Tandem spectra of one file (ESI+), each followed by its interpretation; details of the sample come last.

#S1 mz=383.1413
229.094 <4> C13H13N2O2+ (loss of C4H10O6)
247.105 <3> C13H15N2O3+ (loss of C4H8O5)
257.089 <2>
261.120 <5> C14H17N2O3+ (loss of C3H6O5)
273.084 <4> C14H13N2O4+ (loss of C3H10O4)
275.099 <7> C14H15N2O4+ (loss of C3H8O4)
289.115 <3> C15H17N2O4+ (loss of C2H6O4)
291.095 <8> C14H15N2O5+ (loss of C3H8O3)
305.111 <5>
307.125 <5> C15H19N2O5+ (loss of C2H4O3)
319.089 <13> C15H15N2O6+ (loss of C2H8O2)
323.121 <4> C15H19N2O6+ (loss of C2H4O2)
333.104 <10> C16H17N2O6+ (loss of CH6O2)
337.138 <3>
347.119 <2>
351.114 <62> C16H19N2O7+ (loss of CH4O)
365.131 <19> C17H21N2O7+ (loss of H2O)
383.141 <100> C17H23N2O8+ (precursor)
Call: C17H23N2O8+; most likely C17H22N2O8 as [M+H]+. No structure assigned. Confidence 0.94. Observed at 141 s.

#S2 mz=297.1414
131.069 <3>
133.084 <3>
136.074 <50> C8H10NO+ (loss of C6H11NO4)
137.058 <17> C8H9O2+ (loss of C6H12N2O3)
147.042 <6> C9H7O2+ (loss of C5H14N2O3)
174.089 <4>
179.068 <52> C10H11O3+ (loss of C4H10N2O2)
192.099 <5> C11H14NO2+ (loss of C3H7NO3)
196.094 <100> C10H14NO3+ (loss of C4H7NO2)
219.110 <5> C12H15N2O2+ (loss of C2H6O3)
237.120 <25> C12H17N2O3+ (loss of C2H4O2)
247.104 <3>
252.120 <6> C13H18NO4+ (loss of CH3NO)
262.104 <4> C14H16NO4+ (loss of H2O + NH3)
265.114 <6> C13H17N2O4+ (loss of CH4O)
279.131 <15> C14H19N2O4+ (loss of H2O)
280.114 <10> C14H18NO5+ (loss of NH3)
297.141 <55> C14H21N2O5+ (precursor)
Call: C14H21N2O5+; most likely C14H20N2O5 as [M+H]+. No structure assigned. Confidence 0.98. Observed at 142 s.

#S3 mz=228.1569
122.095 <20> C8H12N+ (loss of C4H10O3)
133.100 <19> C10H13+ (loss of C2H9NO3)
136.110 <37> C9H14N+ (loss of C3H8O3)
150.089 <4> C9H12NO+ (loss of C3H10O2)
154.085 <2> C8H12NO2+ (loss of C4H10O)
154.121 <29> C9H16NO+ (loss of C3H6O2)
156.100 <6> C8H14NO2+ (loss of C4H8O)
161.094 <2> C11H13O+ (loss of CH9NO2)
163.938 <2>
168.064 <2>
168.100 <6> C9H14NO2+ (loss of C3H8O)
178.121 <5> C11H16NO+ (loss of CH6O2)
181.949 <2>
182.115 <12> C10H16NO2+ (loss of C2H6O)
196.094 <2>
210.146 <26> C12H20NO2+ (loss of H2O)
210.183 <2>
228.157 <100> C12H22NO3+ (precursor)
Call: C12H22NO3+; most likely C12H21NO3 as [M+H]+. No structure assigned. Confidence 0.91. Observed at 143 s.

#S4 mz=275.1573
132.100 <7> C6H14NO2+ (loss of C6H9NO3)
144.064 <39> C6H10NO3+ (loss of C6H13NO2)
158.079 <8> C7H12NO3+ (loss of C5H11NO2)
159.063 <7> C7H11O4+ (loss of C5H12N2O)
160.085 <2>
162.074 <3>
176.090 <100> C7H14NO4+ (loss of C5H9NO)
197.126 <11> C10H17N2O2+ (loss of C2H6O3)
201.067 <10>
211.141 <13> C11H19N2O2+ (loss of CH2O2 + H2O)
215.136 <3>
243.073 <16>
243.131 <9> C11H19N2O4+ (loss of CH4O)
257.089 <4>
257.146 <32> C12H21N2O4+ (loss of H2O)
275.158 <6> C12H23N2O5+ (precursor)
Call: C12H23N2O5+; most likely C12H22N2O5 as [M+H]+. No structure assigned. Confidence 0.99. Observed at 145 s.

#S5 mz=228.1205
122.095 <100> C8H12N+ (loss of C3H6O4)
123.079 <3>
136.110 <4>
138.126 <4>
140.069 <2>
150.089 <15> C9H12NO+ (loss of C2H6O3)
154.048 <2>
154.084 <7> C8H12NO2+ (loss of C3H6O2)
154.121 <4>
163.938 <2>
168.064 <2>
168.100 <6> C9H14NO2+ (loss of C2H4O2)
182.115 <75> C10H16NO2+ (loss of CH2O2)
196.094 <5> C10H14NO3+ (loss of CH4O)
210.110 <3>
210.146 <5>
228.120 <51> C11H18NO4+ (precursor)
Call: C11H18NO4+; most likely C11H17NO4 as [M+H]+. No structure assigned. Likely class: Carboxylic acids and derivatives. Confidence 0.88. Observed at 146 s.
Structure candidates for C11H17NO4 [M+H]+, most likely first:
- C=C(C)C1CNC(C(=O)O)C1CC(=O)OC (in silico) (0.15)
- something else (0.85)

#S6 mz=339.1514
229.095 <4> C13H13N2O2+ (loss of C3H10O4)
231.110 <3> C13H15N2O2+ (loss of C3H8O4)
234.109 <3> C13H16NO3+ (loss of C3H7NO3)
247.105 <5> C13H15N2O3+ (loss of C3H8O3)
261.120 <7> C14H17N2O3+ (loss of C2H6O3)
265.116 <3> C13H17N2O4+ (loss of C3H6O2)
275.100 <8> C14H15N2O4+ (loss of C2H8O2)
279.095 <3> C13H15N2O5+ (loss of C3H8O)
279.131 <5> C14H19N2O4+ (loss of C2H4O2)
289.115 <13> C15H17N2O4+ (loss of CH6O2)
293.113 <3>
293.147 <3>
307.090 <3>
307.125 <35> C15H19N2O5+ (loss of CH4O)
321.105 <5>
321.141 <22> C16H21N2O5+ (loss of H2O)
322.123 <4>
339.152 <100> C16H23N2O6+ (precursor)
Call: Composition C16H23N2O6+; not identified further. Confidence 0.99. Observed at 146 s.

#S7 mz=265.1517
120.079 <11> C8H10N+ (loss of C6H11NO3)
177.100 <2> C10H13N2O+ (loss of C4H8O2)
189.100 <2>
191.115 <2>
203.115 <3> C12H15N2O+ (loss of C2H6O2)
203.151 <3> C13H19N2+ (loss of CH2O3)
204.099 <2>
205.095 <4> C11H13N2O2+ (loss of C3H8O)
205.130 <2>
219.110 <3> C12H15N2O2+ (loss of C2H6O)
219.146 <24> C13H19N2O+ (loss of CH2O2)
229.131 <3> C14H17N2O+ (loss of 2 H2O)
233.089 <6>
233.125 <5> C13H17N2O2+ (loss of CH4O)
247.104 <11>
247.141 <58> C14H19N2O2+ (loss of H2O)
248.125 <2> C14H18NO3+ (loss of NH3)
265.151 <100> C14H21N2O3+ (precursor)
Call: Composition C14H21N2O3+; not identified further. Confidence 1.00. Observed at 146 s.

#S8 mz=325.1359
124.074 <10> C7H10NO+
136.074 <100> C8H10NO+ (loss of C7H11NO5)
153.100 <63> C8H13N2O+ (loss of C7H8O5)
155.068 <18> C8H11O3+ (loss of C7H10N2O3)
173.094 <8> C12H13O+ (loss of C3H8N2O5)
179.068 <10> C10H11O3+ (loss of C5H10N2O3)
190.120 <8> C12H16NO+ (loss of C3H5NO5)
196.094 <10> C10H14NO3+ (loss of C5H7NO3)
218.115 <25> C13H16NO2+ (loss of C2H5NO4)
230.115 <9> C14H16NO2+ (loss of CH5NO4)
247.105 <9> C13H15N2O3+ (loss of C2H6O3)
247.141 <10> C14H19N2O2+ (loss of CH2O4)
250.141 <20> C14H20NO3+ (loss of CHNO3)
278.135 <61>
293.110 <12> C14H17N2O5+ (loss of CH4O)
307.127 <15>
307.161 <19>
325.137 <37> C15H21N2O6+ (precursor)
Call: C15H21N2O6+; most likely C15H20N2O6 as [M+H]+. No structure assigned. Confidence 0.96. Observed at 147 s.
Structure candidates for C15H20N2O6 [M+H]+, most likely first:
- COC(=O)C(Cc1ccc(O)cc1)NC(=O)CCC(N)C(=O)O (in silico) (0.13)
- something else (0.87)

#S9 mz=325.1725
124.074 <11> C7H10NO+
136.074 <100> C8H10NO+ (loss of C8H15NO4)
137.058 <10> C8H9O2+ (loss of C8H16N2O3)
153.100 <54> C8H13N2O+ (loss of C8H12O4)
155.068 <15> C8H11O3+ (loss of C8H14N2O2)
179.068 <20> C10H11O3+ (loss of C6H14N2O2)
190.120 <8> C12H16NO+ (loss of C4H9NO4)
196.094 <20> C10H14NO3+ (loss of C6H11NO2)
218.115 <23> C13H16NO2+ (loss of C3H9NO3)
230.115 <8> C14H16NO2+ (loss of C2H9NO3)
247.105 <7> C13H15N2O3+ (loss of C3H10O2)
247.141 <9> C14H19N2O2+ (loss of C2H6O3)
250.141 <17> C14H20NO3+ (loss of C2H5NO2)
278.135 <54> C15H20NO4+ (loss of CH5NO)
293.110 <11>
307.126 <17>
307.161 <15> C16H23N2O4+ (loss of H2O)
325.171 <58> C16H25N2O5+ (precursor)
Call: Composition C16H25N2O5+; not identified further. Confidence 0.98. Observed at 147 s.

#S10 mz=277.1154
133.100 <4> C10H13+ (loss of C4H4N2O4)
148.037 <4> C8H6NO2+ (loss of C6H11NO2)
161.094 <3> C11H13O+ (loss of C3H4N2O3)
163.073 <5> C10H11O2+ (loss of C4H6N2O2)
179.104 <11> C11H15O2+ (loss of C3H2N2O2)
201.099 <2> C12H13N2O+ (loss of C2H4O3)
201.136 <2>
202.120 <2> C13H16NO+ (loss of CHNO3)
203.079 <3> C11H11N2O2+ (loss of C3H6O2)
217.094 <5> C12H13N2O2+ (loss of C2H4O2)
217.131 <4>
231.110 <6> C13H15N2O2+ (loss of CH2O2)
235.104 <3> C12H15N2O3+ (loss of C2H2O)
245.089 <8> C13H13N2O3+ (loss of CH4O)
245.125 <14>
259.105 <15> C14H15N2O3+ (loss of H2O)
259.140 <4>
277.115 <100> C14H17N2O4+ (precursor)
Call: Composition C14H17N2O4+; not identified further. Confidence 0.99. Observed at 147 s.

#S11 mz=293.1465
130.085 <7> C6H12NO2+ (loss of C9H9NO2)
136.074 <5> C8H10NO+ (loss of C7H11NO3)
206.115 <3> C12H16NO2+ (loss of C3H5NO2)
215.079 <2> C12H11N2O2+ (loss of C3H10O2)
215.115 <3> C13H15N2O+ (loss of C2H6O3)
217.094 <2> C12H13N2O2+ (loss of C3H8O2)
229.035 <2>
231.110 <2> C13H15N2O2+ (loss of C2H6O2)
233.089 <3> C12H13N2O3+ (loss of C3H8O)
233.125 <8> C13H17N2O2+ (loss of C2H4O2)
243.109 <2> C14H15N2O2+ (loss of CH6O2)
247.141 <3> C14H19N2O2+ (loss of CH2O2)
261.084 <3>
261.120 <14> C14H17N2O3+ (loss of CH4O)
275.100 <6>
275.136 <14> C15H19N2O3+ (loss of H2O)
276.119 <3> C15H18NO4+ (loss of NH3)
293.146 <100> C15H21N2O4+ (precursor)
Call: Tentative composition C15H21N2O4+. May be an in-source fragment. Confidence 0.84. Observed at 148 s.

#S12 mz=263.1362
120.079 <1> C8H10N+ (loss of C6H9NO3)
163.085 <2> C9H11N2O+ (loss of C5H8O2)
164.092 <1>
175.085 <1>
177.100 <1>
185.069 <1> C11H9N2O+ (loss of C3H10O2)
188.092 <1>
189.100 <1> C11H13N2O+ (loss of C3H6O2)
201.136 <2> C13H17N2+ (loss of CH2O3)
203.079 <2> C11H11N2O2+ (loss of C3H8O)
203.115 <8> C12H15N2O+ (loss of C2H4O2)
217.131 <2> C13H17N2O+ (loss of CH2O2)
231.074 <2>
231.110 <27> C13H15N2O2+ (loss of CH4O)
245.089 <2>
245.125 <12> C14H17N2O2+ (loss of H2O)
246.109 <1>
263.136 <100> C14H19N2O3+ (precursor)
Call: Composition C14H19N2O3+; not identified further. Confidence 1.00. Observed at 150 s.

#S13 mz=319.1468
144.064 <37> C6H10NO3+ (loss of C7H13NO4)
158.079 <4> C7H12NO3+ (loss of C6H11NO4)
159.063 <2>
167.079 <4> C8H11N2O2+ (loss of C5H12O5)
176.090 <19> C7H14NO4+ (loss of C6H9NO3)
195.074 <10>
227.100 <8> C10H15N2O4+ (loss of C3H8O3)
241.115 <27> C11H17N2O4+ (loss of C2H6O3)
255.094 <22> C11H15N2O5+ (loss of C2H8O2)
269.110 <20> C12H17N2O5+ (loss of CH6O2)
287.120 <10> C12H19N2O6+ (loss of CH4O)
301.136 <100> C13H21N2O6+ (loss of H2O)
Call: C13H23N2O7+; most likely C13H22N2O7 as [M+H]+. No structure assigned. Confidence 0.96. Observed at 151 s.
Structure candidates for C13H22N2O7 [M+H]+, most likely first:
- COC(=O)CCC(N)C(=O)NC(CCC(=O)OC)C(=O)OC (0.27)
- COC(=O)CCC(NC(=O)CCC(N)C(=O)OC)C(=O)OC (0.06)
- something else (0.67)

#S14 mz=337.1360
149.025 <3>
259.105 <4> C14H15N2O3+ (loss of C2H6O3)
260.089 <3> C14H14NO4+ (loss of C2H7NO2)
261.120 <5> C14H17N2O3+ (loss of C2H4O3)
263.100 <3> C13H15N2O4+ (loss of C3H6O2)
273.084 <4> C14H13N2O4+ (loss of C2H8O2)
273.122 <3>
277.116 <7> C14H17N2O4+ (loss of C2H4O2)
287.100 <6> C15H15N2O4+ (loss of CH6O2)
287.137 <3>
291.132 <7>
293.146 <3> C15H21N2O4+ (loss of CO2)
301.115 <9> C16H17N2O4+ (loss of 2 H2O)
305.110 <17> C15H17N2O5+ (loss of CH4O)
305.146 <7>
319.126 <23> C16H19N2O5+ (loss of H2O)
319.161 <6>
337.136 <100> C16H21N2O6+ (precursor)
Call: Tentative composition C16H21N2O6+. Confidence 0.81. Observed at 151 s.

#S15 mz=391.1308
149.022 <100> C8H5O3+
150.053 <14> C8H8NO2+
167.032 <13> C8H7O4+
168.063 <90> C8H10NO3+
172.058 <34> C7H10NO4+
173.090 <17> C7H13N2O3+
178.048 <11> C9H8NO3+
196.058 <62> C9H10NO4+ (loss of C6H13NO6)
199.069 <10> C8H11N2O4+ (loss of C7H12O6)
215.100 <23> C9H15N2O4+ (loss of C6H8O6)
238.068 <17> C11H12NO5+ (loss of C4H11NO5)
243.095 <47> C10H15N2O5+ (loss of C5H8O5)
274.089 <19> C11H16NO7+ (loss of C4H7NO3)
285.105 <13> C12H17N2O6+ (loss of C3H6O4)
302.083 <11> C12H16NO8+ (loss of C3H7NO2)
359.120 <11>
373.121 <15> C15H21N2O9+ (loss of H2O)
373.138 <8>
Call: Formula only (level 4): C15H22N2O10, [M+H]+. Observed at 152 s.

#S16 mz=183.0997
123.043 <4>
123.079 <65> C8H11O+ (loss of C2H4O2)
125.058 <100> C7H9O2+ (loss of C3H6O)
127.074 <19> C7H11O2+ (loss of C3H4O)
129.068 <2>
137.094 <60> C9H13O+ (loss of CH2O2)
141.089 <16> C8H13O2+ (loss of C2H2O)
141.957 <3>
147.079 <25> C10H11O+ (loss of 2 H2O)
151.037 <3>
154.988 <4>
155.105 <38> C9H15O2+ (loss of CO)
159.967 <2>
161.063 <4>
165.089 <76> C10H13O2+ (loss of H2O)
165.100 <10>
165.137 <5>
183.099 <75> C10H15O3+ (precursor)
Call: Composition C10H15O3+; not identified further. Confidence 1.00. Observed at 153 s.

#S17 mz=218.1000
123.079 <3>
126.053 <3>
127.074 <2>
137.094 <2>
140.105 <4> C8H14NO+ (loss of CH2O4)
144.064 <100> C6H10NO3+ (loss of C3H6O2)
154.048 <4>
155.105 <4>
158.079 <15> C7H12NO3+ (loss of C2H4O2)
158.116 <3>
159.063 <3>
165.089 <6>
172.131 <6>
176.090 <9> C7H14NO4+ (loss of C2H2O)
183.099 <27>
186.074 <5> C8H12NO4+ (loss of CH4O)
Call: C9H16NO5+; most likely C9H15NO5 as [M+H]+. No structure assigned. Likely class: Carboxylic acids and derivatives. Confidence 0.95. Observed at 154 s.
Structure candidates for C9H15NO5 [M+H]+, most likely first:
- dimethyl (2S)-2-acetamidopentanedioate, COC(=O)CCC(NC(C)=O)C(=O)OC (0.45)
- 2-(butanoylamino)pentanedioic acid, CCCC(=O)NC(CCC(=O)O)C(=O)O (0.16)
- something else (0.39)

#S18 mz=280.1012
160.060 <7> C7H6N5+ (loss of C4H8O4)
178.070 <3>
188.054 <100> C8H6N5O+ (loss of C3H8O3)
206.065 <17> C8H8N5O2+ (loss of C3H6O2)
216.049 <2>
220.080 <40> C9H10N5O2+ (loss of C2H4O2)
248.075 <11> C10H10N5O3+ (loss of CH4O)
280.101 <86> C11H14N5O4+ (precursor)
Call: C11H14N5O4+; most likely C11H13N5O4 as [M+H]+. No structure assigned. Likely class: Carboxylic acids and derivatives. Confidence 0.94. Observed at 154 s.
Structure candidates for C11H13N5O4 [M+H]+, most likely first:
- COC(=O)CC(Nc1ncnc2nc[nH]c12)C(=O)OC (in silico) (0.17)
- something else (0.83)

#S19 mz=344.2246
133.084 <72> C6H13O3+
177.110 <33> C8H17O4+ (loss of C6H17NO4)
195.120 <3>
221.136 <6>
239.146 <8> C10H23O6+ (loss of C4H11NO2)
283.172 <9> C12H27O7+ (loss of C2H7NO)
327.197 <100> C14H31O8+ (loss of NH3)
Call: [M+NH4]+ of C14H30O8: heptaethylene glycol, OCCOCCOCCOCCOCCOCCOCCO. Likely class: Organooxygen compounds. Confidence 0.99. Observed at 155 s.
Structure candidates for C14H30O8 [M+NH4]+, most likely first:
- heptaethylene glycol, OCCOCCOCCOCCOCCOCCOCCO (0.99)
- something else (0.01)

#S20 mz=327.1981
133.084 <100> C6H13O3+ (loss of C8H18O5)
177.110 <26> C8H17O4+ (loss of C6H14O4)
195.120 <2>
221.136 <3>
239.146 <5> C10H23O6+ (loss of C4H8O2)
283.172 <6> C12H27O7+ (loss of C2H4O)
295.125 <3>
309.141 <5>
310.124 <3>
327.197 <29> C14H31O8+ (precursor)
Call: Composition C14H31O8+; not identified further. Confidence 1.00. Co-elutes with S19, which gives this ion as a fragment: possibly formed in the source. Observed at 155 s.

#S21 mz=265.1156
160.074 <2> C10H10NO+ (loss of C3H7NO3)
161.105 <1> C10H13N2+ (loss of C3H4O4)
176.105 <1>
187.084 <1> C11H11N2O+ (loss of C2H6O3)
204.099 <8> C12H14NO2+ (loss of CH3NO2)
205.083 <1>
205.095 <3> C11H13N2O2+ (loss of C2H4O2)
205.131 <1>
215.079 <2> C12H11N2O2+ (loss of CH6O2)
215.115 <1>
219.110 <2> C12H15N2O2+ (loss of CH2O2)
220.094 <1>
221.125 <1> C12H17N2O2+ (loss of CO2)
233.089 <6> C12H13N2O3+ (loss of CH4O)
233.126 <3>
247.105 <32> C13H15N2O3+ (loss of H2O)
247.140 <3>
265.115 <100> C13H17N2O4+ (precursor)
Call: Tentative composition C13H17N2O4+. May be an in-source fragment. Confidence 0.81. Observed at 156 s.

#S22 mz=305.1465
217.131 <3>
218.100 <2>
227.115 <4>
245.125 <49> C14H17N2O2+ (loss of C2H4O2)
255.110 <6> C15H15N2O2+ (loss of CH6O2)
258.097 <3>
259.105 <3>
259.141 <2>
273.085 <3>
273.120 <100> C15H17N2O3+ (loss of CH4O)
287.099 <3>
287.136 <11> C16H19N2O3+ (loss of H2O)
305.146 <90> C16H21N2O4+ (precursor)
Call: Composition C16H21N2O4+; not identified further. Confidence 1.00. Observed at 157 s.

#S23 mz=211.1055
120.079 <10> C8H10N+ (loss of C2H5NO3)
121.100 <26> C9H13+ (loss of CH2N2O3)
124.038 <33> C6H6NO2+ (loss of C4H9NO)
129.072 <20>
134.058 <9> C8H8NO+ (loss of C2H7NO2)
135.054 <100> C7H7N2O+ (loss of C3H8O2)
135.115 <14>
138.053 <93> C7H8NO2+ (loss of C3H7NO)
141.072 <30>
151.074 <9> C9H11O2+ (loss of CH4N2O)
151.121 <8>
155.087 <14>
167.079 <30> C8H11N2O2+ (loss of C2H4O)
177.162 <14>
179.079 <22> C9H11N2O2+ (loss of CH4O)
179.115 <9>
197.053 <9>
211.106 <11> C10H15N2O3+ (precursor)
Call: C10H15N2O3+; most likely C10H14N2O3 as [M+H]+. No structure assigned. Confidence 0.83. Observed at 157 s.

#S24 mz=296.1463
132.079 <4> C9H10N+ (loss of C6H12O5)
149.094 <14> C10H13O+ (loss of C5H9NO4)
160.074 <3> C10H10NO+ (loss of C5H12O4)
165.089 <15> C10H13O2+ (loss of C5H9NO3)
176.105 <3> C11H14NO+ (loss of C4H8O4)
178.084 <4> C10H12NO2+ (loss of C5H10O3)
190.120 <3> C12H16NO+ (loss of C3H6O4)
191.104 <9> C12H15O2+ (loss of C3H7NO3)
192.100 <11> C11H14NO2+ (loss of C4H8O3)
208.131 <13> C12H18NO2+ (loss of C3H4O3)
218.115 <3> C13H16NO2+ (loss of C2H6O3)
223.130 <4> C13H19O3+ (loss of C2H3NO2)
232.130 <3> C14H18NO2+ (loss of CH2O2 + H2O)
238.105 <12> C12H16NO4+ (loss of C3H6O)
250.141 <27> C14H20NO3+ (loss of CH2O2)
254.136 <4> C13H20NO4+ (loss of C2H2O)
278.135 <3> C15H20NO4+ (loss of H2O)
296.146 <100> C15H22NO5+ (precursor)
Call: C15H22NO5+; most likely C15H21NO5 as [M+H]+. No structure assigned. Confidence 0.87. Observed at 158 s.

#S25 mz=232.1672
120.079 <1> C8H10N+ (loss of C7H12O)
134.095 <7> C9H12N+ (loss of C6H10O)
135.103 <2>
145.087 <1>
148.110 <2> C10H14N+ (loss of C5H8O)
158.094 <11> C11H12N+ (loss of C4H10O)
159.102 <1>
171.102 <1>
172.110 <23> C12H14N+ (loss of C3H8O)
172.131 <1>
176.105 <2> C11H14NO+ (loss of C4H8)
184.110 <1> C13H14N+ (loss of C2H8O)
185.118 <1>
186.125 <27> C13H16N+ (loss of C2H6O)
198.125 <1>
199.133 <3>
214.156 <33> C15H20N+ (loss of H2O)
232.167 <100> C15H22NO+ (precursor)
Call: C15H22NO+; most likely C15H21NO as [M+H]+. No structure assigned. Confidence 0.91. Observed at 162 s.

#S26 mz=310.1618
132.079 <3> C9H10N+ (loss of C7H14O5)
149.094 <4> C10H13O+ (loss of C6H11NO4)
160.074 <2> C10H10NO+ (loss of C6H14O4)
165.089 <7> C10H13O2+ (loss of C6H11NO3)
190.120 <3> C12H16NO+ (loss of C4H8O4)
191.104 <5> C12H15O2+ (loss of C4H9NO3)
192.099 <8> C11H14NO2+ (loss of C5H10O3)
208.130 <5> C12H18NO2+ (loss of C4H6O3)
218.114 <2> C13H16NO2+ (loss of C3H8O3)
232.130 <2> C14H18NO2+ (loss of C2H6O3)
250.141 <13> C14H20NO3+ (loss of C2H4O2)
252.120 <9> C13H18NO4+ (loss of C3H6O)
278.099 <7>
278.133 <2>
292.114 <4>
292.149 <3>
292.187 <2>
310.161 <100> C16H24NO5+ (precursor)
Call: Composition C16H24NO5+; not identified further. Confidence 0.99. Observed at 163 s.

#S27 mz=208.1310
120.079 <2> C8H10N+ (loss of C4H8O2)
120.979 <2>
125.985 <6>
143.995 <10>
148.074 <3> C9H10NO+ (loss of C3H8O)
148.110 <10> C10H14N+ (loss of C2H4O2)
151.061 <7> C8H9NO2+•
163.060 <4>
164.068 <3>
166.084 <3> C9H12NO2+ (loss of C3H6)
167.011 <3>
176.069 <4>
176.105 <17> C11H14NO+ (loss of CH4O)
181.070 <12>
190.084 <2>
190.120 <13> C12H16NO+ (loss of H2O)
193.093 <2>
208.130 <100> C12H18NO2+ (precursor)
Call: Composition C12H18NO2+; not identified further. Confidence 0.99. Observed at 164 s.

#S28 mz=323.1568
205.095 <4> C11H13N2O2+ (loss of C5H10O3)
231.110 <4> C13H15N2O2+ (loss of C3H8O3)
237.121 <4> C12H17N2O3+ (loss of C4H6O2)
245.126 <6> C14H17N2O2+ (loss of C2H6O3)
246.109 <4> C14H16NO3+ (loss of C2H7NO2)
247.104 <3> C13H15N2O3+ (loss of C3H8O2)
249.120 <4> C13H17N2O3+ (loss of C3H6O2)
259.105 <4> C14H15N2O3+ (loss of C2H8O2)
263.100 <4> C13H15N2O4+ (loss of C3H8O)
263.136 <7> C14H19N2O3+ (loss of C2H4O2)
273.120 <8> C15H17N2O3+ (loss of CH6O2)
277.116 <3>
291.093 <10>
291.130 <41> C15H19N2O4+ (loss of CH4O)
305.111 <10>
305.146 <16> C16H21N2O4+ (loss of H2O)
306.130 <8> C16H20NO5+ (loss of NH3)
323.156 <100> C16H23N2O5+ (precursor)
Call: Tentative composition C16H23N2O5+. Confidence 0.81. Observed at 167 s.

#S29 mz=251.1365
120.079 <100> C8H10N+ (loss of C5H9NO3)
121.075 <4> C7H9N2+ (loss of C6H10O3)
177.100 <2>
191.079 <2>
191.116 <11> C11H15N2O+ (loss of C2H4O2)
219.110 <26> C12H15N2O2+ (loss of CH4O)
251.136 <47> C13H19N2O3+ (precursor)
Call: Composition C13H19N2O3+; not identified further. Likely class: Carboxylic acids and derivatives. Confidence 1.00. Observed at 171 s.

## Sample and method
Instrument: Orbitrap Fusion
Preparation in this study: Positive mode LC-MS/MS on an Orbitrap Fusion; MS2 acquisition.
Run details: method: positive mode, MS2, Orbitrap Fusion
Data set: DOM Interlab-LCMS 2021 - lab20
Tags: Marine DOM, algal extracts, interlab study
